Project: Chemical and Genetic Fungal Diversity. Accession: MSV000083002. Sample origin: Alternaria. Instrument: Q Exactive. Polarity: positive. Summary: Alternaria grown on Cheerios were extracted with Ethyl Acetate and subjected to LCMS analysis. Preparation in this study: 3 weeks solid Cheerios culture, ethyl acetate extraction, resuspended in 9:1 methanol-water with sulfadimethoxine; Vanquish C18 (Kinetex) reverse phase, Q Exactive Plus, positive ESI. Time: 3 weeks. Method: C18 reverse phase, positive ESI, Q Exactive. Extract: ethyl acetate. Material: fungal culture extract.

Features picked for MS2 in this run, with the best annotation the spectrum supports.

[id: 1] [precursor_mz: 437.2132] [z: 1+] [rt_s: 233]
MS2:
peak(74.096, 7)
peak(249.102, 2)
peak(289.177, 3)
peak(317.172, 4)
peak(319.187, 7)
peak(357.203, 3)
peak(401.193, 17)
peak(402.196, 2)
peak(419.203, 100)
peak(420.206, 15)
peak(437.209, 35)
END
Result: C21H34NaO8+; most likely C21H34O8 as [M+Na]+. No structure assigned. Confidence 0.97.
Annotated peaks: m/z 437.209 C21H34NaO8+ (precursor); m/z 419.203 C21H32NaO7+ (loss of H2O); m/z 319.187 C17H28NaO4+ (loss of C4H6O4); m/z 317.172 C17H26NaO4+ (loss of C4H8O4)

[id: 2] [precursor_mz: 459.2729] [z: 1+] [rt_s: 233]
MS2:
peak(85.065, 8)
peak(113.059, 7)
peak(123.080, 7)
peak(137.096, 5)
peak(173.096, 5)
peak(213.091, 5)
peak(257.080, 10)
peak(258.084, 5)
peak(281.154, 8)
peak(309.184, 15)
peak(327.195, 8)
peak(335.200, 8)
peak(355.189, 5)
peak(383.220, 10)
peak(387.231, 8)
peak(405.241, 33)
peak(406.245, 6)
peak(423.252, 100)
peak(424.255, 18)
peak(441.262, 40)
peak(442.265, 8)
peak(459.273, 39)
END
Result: The ion is C27H39O6+. Confidence 0.99.
Annotated peaks: m/z 459.273 C27H39O6+ (precursor); m/z 441.262 C27H37O5+ (loss of H2O); m/z 423.252 C27H35O4+ (loss of 2 H2O); m/z 405.241 C27H33O3+ (loss of 3 H2O); m/z 387.231 C27H31O2+ (loss of H8O4); m/z 383.220 C24H31O4+ (loss of C3H8O2); m/z 355.189 C22H27O4+ (loss of C5H12O2); m/z 327.195 C21H27O3+ (loss of C6H12O3); m/z 309.184 C21H25O2+ (loss of C6H14O4); m/z 281.154 C19H21O2+ (loss of C8H18O4); m/z 257.080 C15H13O4+; m/z 213.091 C14H13O2+; m/z 173.096 C12H13O+; m/z 137.096 C9H13O+; m/z 123.080 C8H11O+; m/z 113.059 C6H9O2+; m/z 85.065 C5H9O+

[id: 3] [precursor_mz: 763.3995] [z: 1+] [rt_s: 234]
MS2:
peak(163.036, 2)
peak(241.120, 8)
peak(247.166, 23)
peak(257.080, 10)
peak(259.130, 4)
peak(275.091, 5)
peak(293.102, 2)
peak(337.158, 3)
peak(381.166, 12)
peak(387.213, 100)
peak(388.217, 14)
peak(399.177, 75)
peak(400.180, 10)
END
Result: No annotation.

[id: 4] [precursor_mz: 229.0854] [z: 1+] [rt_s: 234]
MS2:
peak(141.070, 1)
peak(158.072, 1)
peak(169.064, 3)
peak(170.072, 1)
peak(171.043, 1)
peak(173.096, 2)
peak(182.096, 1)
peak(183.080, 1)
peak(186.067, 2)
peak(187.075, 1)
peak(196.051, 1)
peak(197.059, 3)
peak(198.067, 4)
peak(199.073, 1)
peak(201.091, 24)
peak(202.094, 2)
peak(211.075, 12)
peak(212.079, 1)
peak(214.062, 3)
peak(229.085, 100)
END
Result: C14H13O3+; most likely C14H12O3 as [M+H]+. No structure assigned. Confidence 0.86.
Annotated peaks: m/z 229.085 C14H13O3+ (precursor); m/z 214.062 C13H10O3+•; m/z 211.075 C14H11O2+ (loss of H2O); m/z 201.091 C13H13O2+ (loss of CO); m/z 198.067 C13H10O2+•; m/z 197.059 C13H9O2+ (loss of CH4O); m/z 187.075 C12H11O2+ (loss of C2H2O); m/z 183.080 C13H11O+ (loss of CH2O2); m/z 173.096 C12H13O+ (loss of C2O2); m/z 169.064 C12H9O+ (loss of C2H4O2); m/z 141.070 C11H9+ (loss of C3H4O3)

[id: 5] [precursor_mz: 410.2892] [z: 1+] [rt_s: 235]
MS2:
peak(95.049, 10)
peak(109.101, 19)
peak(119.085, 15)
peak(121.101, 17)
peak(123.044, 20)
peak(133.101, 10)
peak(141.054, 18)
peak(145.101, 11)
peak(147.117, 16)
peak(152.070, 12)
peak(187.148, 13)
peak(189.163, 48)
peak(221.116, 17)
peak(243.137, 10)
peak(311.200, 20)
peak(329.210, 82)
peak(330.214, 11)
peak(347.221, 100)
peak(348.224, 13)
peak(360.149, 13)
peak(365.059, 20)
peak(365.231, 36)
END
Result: C23H40NO5+; most likely C23H36O5 as [M+NH4]+. No structure assigned. Confidence 0.95.
Annotated peaks: m/z 365.231 C21H33O5+ (loss of C2H7N); m/z 347.221 C21H31O4+ (loss of C2H9NO); m/z 329.210 C21H29O3+ (loss of C2H11NO2); m/z 311.200 C21H27O2+ (loss of C2H13NO3); m/z 221.116 C13H17O3+ (loss of C10H23NO2); m/z 189.163 C14H21+; m/z 187.148 C14H19+; m/z 152.070 C8H10NO2+; m/z 147.117 C11H15+; m/z 145.101 C11H13+; m/z 141.054 C7H9O3+; m/z 133.101 C10H13+; m/z 123.044 C7H7O2+; m/z 119.085 C9H11+; m/z 109.101 C8H13+; m/z 95.049 C6H7O+

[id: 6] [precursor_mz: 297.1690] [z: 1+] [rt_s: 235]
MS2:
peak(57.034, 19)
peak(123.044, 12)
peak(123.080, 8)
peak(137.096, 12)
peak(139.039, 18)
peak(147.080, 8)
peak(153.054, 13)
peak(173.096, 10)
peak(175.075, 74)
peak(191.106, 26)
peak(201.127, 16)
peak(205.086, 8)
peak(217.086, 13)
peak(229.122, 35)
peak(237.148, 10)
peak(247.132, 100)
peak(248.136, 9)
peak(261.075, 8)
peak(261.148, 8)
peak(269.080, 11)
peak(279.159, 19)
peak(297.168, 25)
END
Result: The ion is C16H25O5+. Confidence 0.98.
Annotated peaks: m/z 297.168 C16H25O5+ (precursor); m/z 279.159 C16H23O4+ (loss of H2O); m/z 261.148 C16H21O3+ (loss of 2 H2O); m/z 247.132 C15H19O3+ (loss of CH6O2); m/z 237.148 C14H21O3+ (loss of C2H4O2); m/z 229.122 C15H17O2+ (loss of CH8O3); m/z 217.086 C13H13O3+ (loss of C3H12O2); m/z 201.127 C14H17O+ (loss of C2H8O4); m/z 191.106 C12H15O2+ (loss of C4H10O3); m/z 153.054 C8H9O3+ (loss of C8H16O2); m/z 147.080 C10H11O+ (loss of C6H14O4); m/z 139.039 C7H7O3+ (loss of C9H18O2); m/z 137.096 C9H13O+ (loss of C7H12O4); m/z 123.080 C8H11O+ (loss of C8H14O4); m/z 123.044 C7H7O2+ (loss of C9H18O3); m/z 57.034 C3H5O+

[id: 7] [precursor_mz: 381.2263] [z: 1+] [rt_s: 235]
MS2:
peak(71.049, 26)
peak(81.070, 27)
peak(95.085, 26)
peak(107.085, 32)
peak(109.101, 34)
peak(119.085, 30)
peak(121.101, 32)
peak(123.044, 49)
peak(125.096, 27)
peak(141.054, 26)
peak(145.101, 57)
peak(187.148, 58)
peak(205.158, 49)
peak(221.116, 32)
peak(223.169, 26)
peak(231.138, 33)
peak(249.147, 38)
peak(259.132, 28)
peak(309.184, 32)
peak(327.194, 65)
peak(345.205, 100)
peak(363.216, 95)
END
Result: The ion is C21H33O6+. Confidence 1.00.
Annotated peaks: m/z 363.216 C21H31O5+ (loss of H2O); m/z 345.205 C21H29O4+ (loss of 2 H2O); m/z 327.194 C21H27O3+ (loss of 3 H2O); m/z 309.184 C21H25O2+ (loss of H8O4); m/z 249.147 C15H21O3+ (loss of C6H12O3); m/z 231.138 C15H19O2+ (loss of C6H14O4); m/z 223.169 C14H23O2+ (loss of C7H10O4); m/z 205.158 C14H21O+ (loss of C7H12O5); m/z 187.148 C14H19+ (loss of C7H14O6); m/z 145.101 C11H13+; m/z 141.054 C7H9O3+; m/z 125.096 C8H13O+; m/z 123.044 C7H7O2+; m/z 119.085 C9H11+; m/z 109.101 C8H13+; m/z 107.085 C8H11+; m/z 95.085 C7H11+; m/z 81.070 C6H9+; m/z 71.049 C4H7O+

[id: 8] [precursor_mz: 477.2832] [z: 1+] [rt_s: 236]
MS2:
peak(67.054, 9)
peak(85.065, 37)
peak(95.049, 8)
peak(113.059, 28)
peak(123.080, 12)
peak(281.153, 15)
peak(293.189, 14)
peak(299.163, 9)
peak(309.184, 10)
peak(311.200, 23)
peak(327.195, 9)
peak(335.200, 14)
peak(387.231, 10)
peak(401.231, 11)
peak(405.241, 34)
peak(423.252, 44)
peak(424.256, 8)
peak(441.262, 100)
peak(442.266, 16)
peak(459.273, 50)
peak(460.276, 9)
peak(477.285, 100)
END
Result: The ion is C27H41O7+. Confidence 1.00.
Annotated peaks: m/z 477.285 C27H41O7+ (precursor); m/z 459.273 C27H39O6+ (loss of H2O); m/z 441.262 C27H37O5+ (loss of 2 H2O); m/z 423.252 C27H35O4+ (loss of 3 H2O); m/z 405.241 C27H33O3+ (loss of H8O4); m/z 401.231 C24H33O5+ (loss of C3H8O2); m/z 387.231 C27H31O2+ (loss of H10O5); m/z 327.195 C21H27O3+ (loss of C6H14O4); m/z 311.200 C21H27O2+ (loss of C6H14O5); m/z 299.163 C19H23O3+ (loss of C8H18O4); m/z 123.080 C8H11O+; m/z 113.059 C6H9O2+; m/z 95.049 C6H7O+; m/z 85.065 C5H9O+; m/z 67.054 C5H7+

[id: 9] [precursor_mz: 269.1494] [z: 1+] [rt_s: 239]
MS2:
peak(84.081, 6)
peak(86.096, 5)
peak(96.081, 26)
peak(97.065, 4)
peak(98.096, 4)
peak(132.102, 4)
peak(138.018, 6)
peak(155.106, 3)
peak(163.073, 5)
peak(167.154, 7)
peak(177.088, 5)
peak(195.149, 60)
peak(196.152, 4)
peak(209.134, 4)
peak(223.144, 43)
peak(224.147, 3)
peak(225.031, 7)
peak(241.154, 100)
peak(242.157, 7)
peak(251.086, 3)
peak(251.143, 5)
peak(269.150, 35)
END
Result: C13H21N2O4+; most likely C13H20N2O4 as [M+H]+. No structure assigned. Confidence 0.95.
Possible structures for C13H20N2O4 [M+H]+ (probability): Gramipiperazine B, CCC(C)C1NC(=O)C2CCCC(C(=O)O)N2C1=O: 0.25; CC(C)CC1NC(=O)C2CCCC(C(=O)O)N2C1=O (in silico): 0.03; something else: 0.72
Annotated peaks: m/z 269.150 C13H21N2O4+ (precursor); m/z 241.154 C12H21N2O3+ (loss of CO); m/z 223.144 C12H19N2O2+ (loss of CH2O2); m/z 195.149 C11H19N2O+ (loss of C2H2O3); m/z 167.154 C10H19N2+ (loss of C3H2O4); m/z 138.018 C6H4NO3+ (loss of C7H17NO); m/z 132.102 C6H14NO2+ (loss of C7H7NO2); m/z 98.096 C6H12N+ (loss of C7H9NO4); m/z 96.081 C6H10N+ (loss of C7H11NO4); m/z 86.096 C5H12N+ (loss of C8H9NO4); m/z 84.081 C5H10N+ (loss of C8H11NO4)

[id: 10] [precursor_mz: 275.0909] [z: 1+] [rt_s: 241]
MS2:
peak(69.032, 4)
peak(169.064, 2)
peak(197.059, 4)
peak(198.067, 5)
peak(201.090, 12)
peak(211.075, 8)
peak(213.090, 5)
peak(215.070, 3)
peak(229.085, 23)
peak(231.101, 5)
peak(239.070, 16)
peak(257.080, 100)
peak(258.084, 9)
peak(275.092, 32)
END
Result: The ion is C15H15O5+. Confidence 1.00.
Annotated peaks: m/z 275.092 C15H15O5+ (precursor); m/z 257.080 C15H13O4+ (loss of H2O); m/z 239.070 C15H11O3+ (loss of 2 H2O); m/z 231.101 C14H15O3+ (loss of CO2); m/z 229.085 C14H13O3+ (loss of CH2O2); m/z 213.090 C14H13O2+ (loss of CH2O3); m/z 211.075 C14H11O2+ (loss of CH2O2 + H2O); m/z 201.090 C13H13O2+ (loss of C2H2O3); m/z 69.032 C4H5O+

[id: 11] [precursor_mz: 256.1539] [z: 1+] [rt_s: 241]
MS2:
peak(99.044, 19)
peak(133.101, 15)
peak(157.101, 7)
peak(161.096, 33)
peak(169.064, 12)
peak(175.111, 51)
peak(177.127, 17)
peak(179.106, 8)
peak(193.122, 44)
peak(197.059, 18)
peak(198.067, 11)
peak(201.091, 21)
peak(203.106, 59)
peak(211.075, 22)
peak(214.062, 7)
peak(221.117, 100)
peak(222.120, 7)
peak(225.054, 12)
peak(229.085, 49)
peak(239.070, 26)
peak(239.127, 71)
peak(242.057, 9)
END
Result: C13H22NO4+; most likely C13H18O4 as [M+NH4]+. No structure assigned. Confidence 0.94.
Possible structures for C13H18O4 [M+NH4]+ (probability): CC12CCC(O)(CC=CC3CC(=O)OC3C1)O2: 0.05; CC12CCC(=O)C(CCC(=O)O)C1CCC2=O: 0.05; something else: 0.90
Annotated peaks: m/z 239.127 C13H19O4+ (loss of NH3); m/z 221.117 C13H17O3+ (loss of H2O + NH3); m/z 203.106 C13H15O2+ (loss of 2 H2O + NH3); m/z 193.122 C12H17O2+ (loss of CH5NO2); m/z 179.106 C11H15O2+ (loss of C2H7NO2); m/z 177.127 C12H17O+ (loss of CH5NO3); m/z 175.111 C12H15O+ (loss of CH7NO3); m/z 161.096 C11H13O+ (loss of C2H9NO3); m/z 157.101 C12H13+ (loss of CH9NO4); m/z 133.101 C10H13+ (loss of C3H9NO4); m/z 99.044 C5H7O2+ (loss of C8H15NO2)

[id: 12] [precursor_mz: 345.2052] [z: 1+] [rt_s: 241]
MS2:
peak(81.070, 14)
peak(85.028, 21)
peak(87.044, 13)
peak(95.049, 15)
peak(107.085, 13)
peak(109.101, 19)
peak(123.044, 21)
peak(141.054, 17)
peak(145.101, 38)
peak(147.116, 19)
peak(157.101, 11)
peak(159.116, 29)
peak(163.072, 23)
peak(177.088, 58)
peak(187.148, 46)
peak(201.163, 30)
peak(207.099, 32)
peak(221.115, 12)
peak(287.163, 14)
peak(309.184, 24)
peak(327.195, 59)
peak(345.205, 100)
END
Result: The ion is C21H29O4+. Confidence 1.00.
Annotated peaks: m/z 345.205 C21H29O4+ (precursor); m/z 327.195 C21H27O3+ (loss of H2O); m/z 309.184 C21H25O2+ (loss of 2 H2O); m/z 287.163 C18H23O3+ (loss of C3H6O); m/z 201.163 C15H21+ (loss of C6H8O4); m/z 187.148 C14H19+ (loss of C7H10O4); m/z 159.116 C12H15+ (loss of C9H14O4); m/z 157.101 C12H13+ (loss of C9H16O4); m/z 147.116 C11H15+ (loss of C10H14O4); m/z 145.101 C11H13+; m/z 141.054 C7H9O3+; m/z 123.044 C7H7O2+; m/z 109.101 C8H13+; m/z 107.085 C8H11+; m/z 95.049 C6H7O+; m/z 87.044 C4H7O2+; m/z 85.028 C4H5O2+; m/z 81.070 C6H9+
